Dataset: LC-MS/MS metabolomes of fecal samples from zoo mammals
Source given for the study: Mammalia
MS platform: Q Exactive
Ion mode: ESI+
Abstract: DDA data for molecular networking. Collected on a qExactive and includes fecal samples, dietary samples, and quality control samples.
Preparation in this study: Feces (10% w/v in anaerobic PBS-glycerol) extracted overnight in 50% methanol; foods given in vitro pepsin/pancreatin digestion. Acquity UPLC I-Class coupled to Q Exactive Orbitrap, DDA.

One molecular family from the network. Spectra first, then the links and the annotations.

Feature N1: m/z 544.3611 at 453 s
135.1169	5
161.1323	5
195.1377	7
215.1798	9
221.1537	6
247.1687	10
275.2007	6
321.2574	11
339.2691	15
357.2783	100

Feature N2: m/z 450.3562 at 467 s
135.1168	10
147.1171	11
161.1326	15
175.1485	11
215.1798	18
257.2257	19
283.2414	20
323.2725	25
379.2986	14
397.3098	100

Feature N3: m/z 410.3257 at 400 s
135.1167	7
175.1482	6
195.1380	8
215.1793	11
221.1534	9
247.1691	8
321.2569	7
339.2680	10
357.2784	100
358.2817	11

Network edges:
N1 vs N3: delta m/z 134.0354, +C8H6O2
N2 vs N3: delta m/z 40.0305, +C3H4

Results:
N3: ChenoDeoxyCholic acid, CC(CCC(=O)O)C1CCC2C3C(O)CC4CC(O)CCC4(C)C3CCC12C or a close isomer (C24H40O4, [M+NH4]+). Class: Steroids and steroid derivatives.
N1: Tentative composition C32H50NO6+. Class: Steroids and steroid derivatives.
N2: Composition C27H48NO4+; not identified further. Class: Steroids and steroid derivatives.
